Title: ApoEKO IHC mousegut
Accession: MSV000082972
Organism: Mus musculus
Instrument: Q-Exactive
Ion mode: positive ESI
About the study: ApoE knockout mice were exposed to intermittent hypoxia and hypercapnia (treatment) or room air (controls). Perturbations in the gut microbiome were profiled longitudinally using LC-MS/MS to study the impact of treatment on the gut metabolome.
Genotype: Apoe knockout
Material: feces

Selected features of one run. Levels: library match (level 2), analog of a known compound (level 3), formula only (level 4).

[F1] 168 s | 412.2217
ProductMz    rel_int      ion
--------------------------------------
70.0655      25           C4H8N+
72.0812      47           C4H10N+
84.0810      5            C5H10N+
86.0966      33           C5H12N+
110.0716     4            C5H8N3+
120.0813     100          C8H10N+
121.0845     10
129.1027     4            C6H13N2O+
130.0869     7            C6H12NO2+
166.0866     6            C9H12NO2+
219.1496     41           C13H19N2O+
220.1532     7
247.1446     11           C14H19N2O2+
313.1554     6            C18H21N2O3+ loss of C5H9NO
Interpretation: Ion C23H30N3O4+, likely [M+H]+ of C23H29N3O4; structure open. Estimated probability 0.96.
Candidates for C23H29N3O4 [M+H]+, with the chance of each: Val-Phe-Phe, CC(C)C(N)C(=O)NC(Cc1ccccc1)C(=O)NC(Cc1ccccc1)C(=O)O, p=0.08 | Phe-Val-Phe, CC(C)C(NC(=O)C(N)Cc1ccccc1)C(=O)NC(Cc1ccccc1)C(=O)O, p=0.04 | something else, p=0.88

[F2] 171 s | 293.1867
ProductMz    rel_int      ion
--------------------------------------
69.0703      4            C5H9+
81.0702      5            C6H9+
86.0967      24           C5H12N+
99.0443      5            C5H7O2+
120.0813     100          C8H10N+
121.0846     9
146.1181     32           C7H16NO2+
275.2010     4
293.1862     4            C16H25N2O3+ precursor
Interpretation: Ion C16H25N2O3+, likely [M+H]+ of C16H24N2O3; structure open. Estimated probability 0.97.
Candidates for C16H24N2O3 [M+H]+, with the chance of each: COC(=O)C(CC(C)C)NC(=O)C(N)Cc1ccccc1, p=0.20 | something else, p=0.80

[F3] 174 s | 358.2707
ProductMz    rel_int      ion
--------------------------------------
69.0703      4            C5H9+
72.0811      22           C4H10N+
81.0702      6            C6H9+
84.0810      4            C5H10N+
86.0967      100          C5H12N+
87.1000      5
95.0857      5            C7H11+
109.1016     4            C8H13+
132.1025     8            C6H14NO2+
146.1182     11           C7H16NO2+
185.1656     29           C10H21N2O+
199.1814     20           C11H23N2O+
213.1604     9            C11H21N2O2+
227.1758     8            C12H23N2O2+
Interpretation: Ion C18H36N3O4+, likely [M+H]+ of C18H35N3O4; structure open. Class: Polypeptides. Estimated probability 0.92.

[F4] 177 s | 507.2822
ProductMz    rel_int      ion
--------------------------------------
70.0656      13           C4H8N+
72.0812      11           C4H10N+
86.0967      100          C5H12N+
87.1000      5
120.0813     36           C8H10N+
201.1244     13           C9H17N2O3+
229.1189     8            C10H17N2O4+
279.1708     9            C15H23N2O3+
Interpretation: Ion C25H39N4O7+, likely [M+H]+ of C25H38N4O7; structure open. Estimated probability 0.97.

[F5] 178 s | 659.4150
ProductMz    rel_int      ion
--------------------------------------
70.0655      37           C4H8N+
72.0811      23           C4H10N+
86.0966      66           C5H12N+
87.1000      4
120.0812     34           C8H10N+
185.1656     9            C10H21N2O+
187.1085     64           C8H15N2O3+
188.1119     5
233.1653     68           C14H21N2O+
234.1688     10
247.1444     4            C14H19N2O2+
261.1602     100          C15H21N2O2+
262.1637     16
300.1924     6            C14H26N3O4+
315.2072     4            C19H27N2O2+
360.2288     50           C20H30N3O3+
361.2322     12
445.3181     6
Interpretation: Ion C34H55N6O7+, likely [M+H]+ of C34H54N6O7; structure open. Estimated probability 0.98.

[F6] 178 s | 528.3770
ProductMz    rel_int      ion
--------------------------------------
70.0655      20           C4H8N+
72.0812      41           C4H10N+
84.0810      5            C5H10N+
86.0966      100          C5H12N+
87.1000      6
110.0716     5            C5H8N3+
120.0812     8            C8H10N+
133.0612     6            C4H9N2O3+
136.0764     5            C8H10NO+
157.1338     47           C8H17N2O+
158.1373     4
185.1292     68           C9H17N2O2+
185.1655     27           C10H21N2O+
186.1326     7
199.1815     4            C11H23N2O+
213.1604     16           C11H21N2O2+
239.1759     6            C13H23N2O2+
245.1863     11           C12H25N2O3+
284.1974     35           C14H26N3O3+
285.2009     5
298.2133     5            C15H28N3O3+
302.1504     7
397.2819     4            C20H37N4O4+
Interpretation: Ion C26H50N5O6+, likely [M+H]+ of C26H49N5O6; structure open. Estimated probability 0.99.

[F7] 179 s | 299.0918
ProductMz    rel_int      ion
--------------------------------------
86.0967      4
107.0495     100          C7H7O+
108.0528     8
161.0600     4            C10H9O2+
187.0398     4            C11H7O3+
193.0505     5            C10H9O4+
239.0707     12           C15H11O3+ loss of C2H4O2
253.0864     19           C16H13O3+ loss of CH2O2
253.1916     5
281.0814     9            C17H13O4+ loss of H2O
Interpretation: Ion formula C17H15O5+; adduct and structure open. Estimated probability 1.00.

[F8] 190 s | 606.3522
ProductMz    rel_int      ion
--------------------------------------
70.0655      10           C4H8N+
72.0811      100          C4H10N+
73.0845      4
86.0966      45           C5H12N+
120.0812     66           C8H10N+
121.0845     6
183.1133     8            C9H15N2O2+
201.1243     11           C9H17N2O3+
219.1497     11           C13H19N2O+
229.1187     29           C10H17N2O4+
247.1448     6            C14H19N2O2+
279.1707     21           C15H23N2O3+
280.1745     4
328.1872     20           C15H26N3O5+
359.1610     6            C19H23N2O5+
Interpretation: Ion C30H48N5O8+, likely [M+H]+ of C30H47N5O8; structure open. Class: Polypeptides. Estimated probability 0.99.

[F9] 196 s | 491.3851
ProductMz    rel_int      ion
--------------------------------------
70.0655      11           C4H8N+
72.0811      7            C4H10N+
81.0701      8            C6H9+
84.0810      14           C5H10N+
86.0966      100          C5H12N+
87.0999      5
93.0702      5            C7H9+
95.0857      9            C7H11+
103.1232     20           C5H15N2+
107.0858     7            C8H11+
109.1015     6            C8H13+
110.0717     12
114.0666     4
119.0859     6            C9H11+
120.0812     12           C8H10N+
121.1015     5            C9H13+
133.1017     4            C10H13+
145.1017     5            C11H13+
147.1172     5            C11H15+
156.0771     12
159.1172     5            C12H15+
168.1384     4            C10H18NO+
185.1653     5            C10H21N2O+
199.1491     4            C15H19+
227.1435     4            C16H19O+
439.3687     14
455.3642     14           C29H47N2O2+ loss of 2 H2O
457.3789     5
473.3744     15           C29H49N2O3+ loss of H2O
474.3784     7
475.3901     6
491.3851     94           C29H51N2O4+ precursor
Interpretation: Best ion formula, uncertain: C29H51N2O4+. Estimated probability 0.79.

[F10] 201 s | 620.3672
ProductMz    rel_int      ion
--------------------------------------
70.0655      7            C4H8N+
86.0966      100          C5H12N+
87.1000      4
120.0813     33           C8H10N+
201.1244     6            C9H17N2O3+
229.1187     11           C10H17N2O4+
233.1653     6            C14H21N2O+
261.1602     5            C15H21N2O2+
279.1707     10           C15H23N2O3+
342.2028     9            C16H28N3O5+
373.1766     8            C20H25N2O5+
464.2180     4
Interpretation: Ion C31H50N5O8+, likely [M+H]+ of C31H49N5O8; structure open. Class: Carboxylic acids and derivatives. Estimated probability 0.97.

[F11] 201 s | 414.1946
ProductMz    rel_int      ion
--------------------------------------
69.0703      9            C5H9+
70.0655      5            C4H8N+
72.0811      4            C4H10N+
81.0701      10           C6H9+
84.0810      5            C5H10N+
86.0966      7            C5H12N+
93.0700      8            C7H9+
95.0493      4            C6H7O+
95.0857      9            C7H11+
105.0702     5            C8H9+
107.0858     6            C8H11+
109.1015     7            C8H13+
111.1172     4            C8H15+
119.0861     6            C9H11+
121.1016     5            C9H13+
123.0808     4            C8H11O+
123.1172     7            C9H15+
126.0225     42           C2H8NO3S+
133.1018     5            C10H13+
139.1124     7            C9H15O+
151.0758     100          C9H11O2+
151.1122     5            C10H15O+
152.0790     9
163.0757     9            C10H11O2+
177.0915     6            C11H13O2+
191.1074     21           C12H15O2+
264.1269     17           C11H22NO4S+
271.1693     5            C18H23O2+
276.1269     13           C12H22NO4S+
289.1803     8            C18H25O3+
Interpretation: Ion C20H32NO6S+, likely [M+H]+ of C20H31NO6S; structure open. Estimated probability 0.96.
Candidates for C20H31NO6S [M+H]+, with the chance of each: Cc1c(O)cc2c(c1C)OC(C)(CCCC(C)C(=O)NCCS(=O)(=O)O)CC2 (in silico), p=0.21 | something else, p=0.79

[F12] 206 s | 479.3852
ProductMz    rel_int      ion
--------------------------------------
70.0655      6
72.0811      43           C4H10N+
81.0701      2
89.1075      8            C4H13N2+
95.0857      2            C7H11+
100.0759     4            C5H10NO+
107.0858     2            C8H11+
126.0225     6
126.0918     4            C7H12NO+
128.1075     7            C7H14NO+
132.0773     2
145.1017     2            C11H13+
147.1175     2            C11H15+
154.1230     5            C9H16NO+
159.1172     3            C12H15+
171.1496     2            C9H19N2O+
185.1331     2            C14H17+
199.1490     3            C15H19+
209.1332     4            C16H17+
213.1644     4            C16H21+
227.1436     2            C16H19O+
227.1797     2            C17H23+
293.2267     2
319.2425     5
337.2531     6
408.3266     14           C28H42NO+ loss of H9NO3
409.3301     4
425.3533     22           C28H45N2O+ loss of 3 H2O
426.3589     7
443.3638     18           C28H47N2O2+ loss of 2 H2O
444.3690     6
461.3745     12           C28H49N2O3+ loss of H2O
462.3794     4
479.3852     100          C28H51N2O4+ precursor
Interpretation: [M+H]+ of C28H50N2O4. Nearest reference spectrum Putrescine-CA, CC(CCC(=O)NCCCCN)C1CCC2C3C(O)CC4CC(O)CCC4(C)C3CC(O)C12C; the fit is partial, so an isomer is as likely.

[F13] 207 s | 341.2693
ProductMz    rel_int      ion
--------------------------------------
67.0547      10           C5H7+
69.0703      21           C5H9+
79.0546      11           C6H7+
81.0702      41           C6H9+
83.0858      12           C6H11+
84.0811      9
85.0650      9            C5H9O+
93.0701      32           C7H9+
95.0494      18
95.0858      38           C7H11+
97.0651      9            C6H9O+
97.1015      10           C7H13+
99.0807      9            C6H11O+
105.0702     14           C8H9+
107.0858     20           C8H11+
109.0652     66
109.1016     33           C8H13+
111.0808     100          C7H11O+
112.0842     9
119.0861     15           C9H11+
121.1016     27           C9H13+
123.0811     8            C8H11O+
123.1173     19           C9H15+
125.0965     8            C8H13O+
131.0861     10           C10H11+
133.1018     14           C10H13+
135.1174     13           C10H15+
137.0967     8            C9H13O+
137.1332     13           C10H17+
145.1019     11           C11H13+
147.1175     12           C11H15+
149.0966     8            C10H13O+
149.1330     16           C11H17+
159.1172     10           C12H15+
161.1327     8            C12H17+
305.2488     8            C20H33O2+ loss of 2 H2O
Interpretation: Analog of FA 18:2;O; mass difference +44.0262, +C2H4O. (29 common, 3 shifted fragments) Likely C20H36O4, observed as [M+H]+. The scaffold is a hypothesis.

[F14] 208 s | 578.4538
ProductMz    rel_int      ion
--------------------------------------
69.0703      4            C5H9+
70.0655      38           C4H8N+
72.0812      20           C4H10N+
84.0810      11           C5H10N+
86.0967      41           C5H12N+
95.0857      7            C7H11+
100.0759     76           C5H10NO+
105.0702     6            C8H9+
107.0858     6            C8H11+
109.1015     5            C8H13+
110.0717     13           C5H8N3+
112.0760     6            C6H10NO+
114.0917     5            C6H12NO+
120.0813     13           C8H10N+
126.0225     8
133.1017     5            C10H13+
159.0917     5            C10H11N2+
171.1498     7            C9H19N2O+
173.1332     4            C13H17+
263.1396     12           C14H19N2O3+
394.3120     5
412.3210     6
448.3440     6            C27H46NO4+
524.4258     5
542.4346     9            C33H56N3O3+ loss of 2 H2O
543.4390     4
560.4443     10           C33H58N3O4+ loss of H2O
561.4456     8
578.4541     100          C33H60N3O5+ precursor
Interpretation: Ion C33H60N3O5+, likely [M+H]+ of C33H59N3O5; structure open. Estimated probability 0.94.
Candidates for C33H59N3O5 [M+H]+, with the chance of each: CC(=O)NCCCCNCCCNC(=O)CCC(C)C1CCC2C3C(O)C(O)C4CC(O)CCC4(C)C3CCC12C, p=0.12 | N-acetyl-spermidine-CA, CC(=O)NCCCCNCCCNC(=O)CCC(C)C1CCC2C3C(O)CC4CC(O)CCC4(C)C3CC(O)C12C, p=0.09 | CC(=O)NCCCNCCCCNC(=O)CCC(C)C1CCC2C3C(O)CC4CC(O)CCC4(C)C3CC(O)C12C (in silico), p=0.03 | something else, p=0.76

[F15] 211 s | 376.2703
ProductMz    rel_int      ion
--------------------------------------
57.0340      32           C3H5O+
67.0547      34           C5H7+
69.0703      35           C5H9+
71.0496      33           C4H7O+
79.0545      28           C6H7+
81.0702      73           C6H9+
91.0544      28           C7H7+
93.0701      45           C7H9+
95.0493      24           C6H7O+
95.0857      58           C7H11+
97.0651      84           C6H9O+
99.0807      100          C6H11O+
105.0702     32           C8H9+
107.0858     40           C8H11+
109.0652     32           C7H9O+
109.1016     37           C8H13+
119.0860     30           C9H11+
121.1017     39           C9H13+
123.0810     23           C8H11O+
127.0759     51           C7H11O2+
131.0861     38           C10H11+
133.1018     30           C10H13+
135.1174     30           C10H15+
145.1017     34           C11H13+
147.1174     28           C11H15+
149.0965     26           C10H13O+
149.1330     27           C11H17+
159.1171     31           C12H15+
171.1173     23           C13H15+
195.1389     23           C12H19O2+
233.1541     30
265.1802     38           C16H25O3+
273.1854     49           C18H25O2+
291.1960     56           C18H27O3+ loss of CH11NO3
305.2116     35           C19H29O3+ loss of H9NO3
323.2221     62           C19H31O4+ loss of 2 H2O + NH3
Interpretation: Ion C19H38NO6+, likely [M+NH4]+ of C19H34O6; structure open. Estimated probability 0.99.

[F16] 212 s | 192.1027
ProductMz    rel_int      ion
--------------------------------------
105.0703     5            C8H9+ loss of C3H5NO2
117.0578     5
128.0198     18
133.0654     5            C9H9O+ loss of C2H5NO
133.1019     4            C10H13+ loss of CHNO2
135.0447     11           C8H7O2+ loss of C3H7N
146.0607     31           C9H8NO+ loss of C2H6O
147.1176     5
150.0919     100          C9H12NO+ loss of C2H2O
151.0950     10
153.0413     4
178.0869     66           C10H12NO2+ loss of CH2
179.0903     9
192.1028     30           C11H14NO2+ precursor
Interpretation: Ion formula C11H14NO2+; adduct and structure open. Class: Pyridines and derivatives. Estimated probability 1.00.

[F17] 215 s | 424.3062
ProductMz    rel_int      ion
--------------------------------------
67.0547      7            C5H7+
81.0702      14           C6H9+
84.0811      8
86.0966      8
93.0701      9            C7H9+
95.0857      19           C7H11+
105.0703     11           C8H9+
107.0858     14           C8H11+
109.1016     11           C8H13+
114.0667     22
119.0860     11           C9H11+
121.1017     13           C9H13+
123.0809     6            C8H11O+
125.0967     6            C8H13O+
131.0862     10           C10H11+
133.1019     9            C10H13+
135.1174     8            C10H15+
145.1018     12           C11H13+
147.1174     10           C11H15+
157.1016     12           C12H13+
159.1172     16           C12H15+
161.1329     7            C12H17+
171.1172     7            C13H15+
173.1333     7            C13H17+
175.1124     6            C12H15O+
185.1331     7            C14H17+
199.1491     6            C15H19+
211.1489     7            C16H19+
300.1842     6
317.2269     7
335.2376     21           C24H31O+ loss of H11NO4
353.2483     68           C24H33O2+ loss of H9NO3
354.2515     13
371.2588     100          C24H35O3+ loss of 2 H2O + NH3
372.2622     24
389.2683     10
Interpretation: Ion formula C24H42NO5+; adduct and structure open. Estimated probability 1.00.

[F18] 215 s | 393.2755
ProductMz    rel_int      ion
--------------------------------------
67.0547      19           C5H7+
69.0703      10           C5H9+
70.0655      100          C4H8N+
72.0812      14           C4H10N+
79.0546      16           C6H7+
81.0702      20           C6H9+
87.0919      45           C4H11N2+
88.0759      15           C4H10NO+
91.0544      11           C7H7+
93.0701      21           C7H9+
95.0857      18           C7H11+
99.0807      9            C6H11O+
105.0702     12           C8H9+
107.0858     20           C8H11+
109.1016     18           C8H13+
117.0703     10           C9H9+
119.0862     12           C9H11+
121.1017     16           C9H13+
125.0967     11           C8H13O+
131.0862     10           C10H11+
133.1016     13           C10H13+
135.0811     9            C9H11O+
145.1017     9            C11H13+
147.0809     12           C10H11O+
147.1175     9            C11H15+
171.1174     8            C13H15+
201.0920     8            C13H13O2+
243.1748     11           C17H23O+
271.1700     9
277.2165     10           C18H29O2+
328.2278     12           C21H30NO2+ loss of CH7NO2
357.2545     28           C22H33N2O2+ loss of 2 H2O
375.2650     43           C22H35N2O3+ loss of H2O
376.2693     10
377.2301     12
393.2763     22           C22H37N2O4+ precursor
Interpretation: Ion formula C22H37N2O4+; adduct and structure open. Estimated probability 0.99.
